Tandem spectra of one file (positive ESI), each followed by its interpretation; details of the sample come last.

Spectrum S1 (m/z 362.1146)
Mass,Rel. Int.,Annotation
93.0722,121,
97.1227,121,
103.0529,264,C8H7+
111.0046,124,
115.9811,107,
121.0651,650,C8H9O+
138.9947,999,C7H4ClO+
139.0205,131,
140.0022,114,
140.9912,342,
166.1612,119,
270.8992,124,
278.0777,114,
316.1140,121,
Ion formula C19H21ClNO4+; adduct and structure open. Confidence 0.99. It comes off at 287 s.

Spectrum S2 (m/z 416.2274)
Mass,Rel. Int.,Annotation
51.0554,140,
99.0426,270,C5H7O2+
99.0589,143,
102.0919,256,C5H12NO+
112.9404,138,
115.0398,201,C5H7O3+
129.1307,176,
145.0485,187,C6H9O4+
159.0630,561,C7H11O4+
160.0760,179,C10H10NO+
174.0444,140,
202.1076,451,C9H16NO4+
216.1231,999,C10H18NO4+
217.1250,369,
C20H34NO8+; most likely C20H33NO8 as [M+H]+. No structure assigned. Confidence 0.90. It comes off at 191 s.
Structure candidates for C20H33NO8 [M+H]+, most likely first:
  COC(=O)CCC(=O)OCCN1C(C)(C)CC(OC(=O)CCC(=O)O)CC1(C)C (in silico) (0.17)
  not listed (0.83)

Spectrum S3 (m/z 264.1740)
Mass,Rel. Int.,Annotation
103.0554,652,C8H7+
105.0681,361,C8H9+
117.0696,793,C9H9+
155.0859,399,C12H11+
156.0871,366,
178.0771,746,
179.0849,478,C14H11+
189.0708,366,
190.0794,460,
191.0851,999,C15H11+
203.0867,994,
205.1019,764,C16H13+
217.0996,610,
218.1074,525,
Ion formula C19H22N+; adduct and structure open. Confidence 1.00. It comes off at 230 s.

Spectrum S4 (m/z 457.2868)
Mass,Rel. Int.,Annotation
161.1253,134,
162.1070,136,
177.0447,123,
217.1084,131,
251.1177,123,
289.0999,524,C16H18O3P+
290.1039,334,
339.3069,131,C25H39+
344.3777,134,
345.1609,899,C20H26O3P+
346.1572,200,
401.2258,999,C24H34O3P+
402.2281,658,
455.3350,126,
Ion formula C28H42O3P+; adduct and structure open. This ion alone may not settle the call. Confidence 0.97. It comes off at 456 s.

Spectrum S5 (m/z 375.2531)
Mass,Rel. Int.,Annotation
143.0845,584,C11H11+
145.1010,858,C11H13+
155.0853,554,C12H11+
157.0993,988,C12H13+
159.1165,999,C12H15+
183.1150,609,C14H15+
185.1311,758,C14H17+
195.1173,728,C15H15+
197.1313,642,C15H17+
199.1475,562,C15H19+
209.1308,756,
237.1658,579,
279.2077,606,C21H27+
315.2252,564,
Ion formula C23H35O4+; adduct and structure open. Class: Steroids and steroid derivatives. Confidence 0.99. It comes off at 328 s.
Structure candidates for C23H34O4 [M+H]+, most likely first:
  21-acetoxypregnenolone, CC(=O)OCC(=O)C1CCC2C3CC=C4CC(O)CCC4(C)C3CCC12C (0.25)
  CC(=O)OCC12CCC3C(CC=C4CC(O)CCC43C)C1CCC2C(C)=O (0.04)
  CC(=O)OC1CCC2(C)C(CCC3C4CCC(C(C)=O)C4(C)CC(=O)C32)C1 (0.04)
  not listed (0.67)

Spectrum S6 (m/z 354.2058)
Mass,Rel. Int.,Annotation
52.9673,112,
54.9763,121,
102.0885,116,
105.0334,95,C7H5O+
123.1152,137,C9H15+
126.1312,88,
144.1370,999,C8H18NO+
145.1402,165,
160.0836,121,
172.1356,112,
183.0785,98,C13H11O+
202.0952,102,
227.1460,100,
354.2037,198,C22H28NO3+ precursor
Ion formula C22H28NO3+; adduct and structure open. Class: Benzene and substituted derivatives. Confidence 1.00. It comes off at 215 s.

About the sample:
Instrument: maXis
Study design: A library of known pharmacologically active compounds was pooled by plate row and analysed by LC-MS/MS to build reference spectra for a spectral library. Each run holds a pool of compounds from one library stock plate, with no biological comparison.
Preparation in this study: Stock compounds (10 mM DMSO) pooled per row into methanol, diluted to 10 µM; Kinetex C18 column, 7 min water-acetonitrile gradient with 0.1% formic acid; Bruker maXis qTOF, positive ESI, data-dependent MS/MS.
Dose: 10 µM
Extract: methanol
Run type: standard
Data set: NIH Pharmacologically Active Library
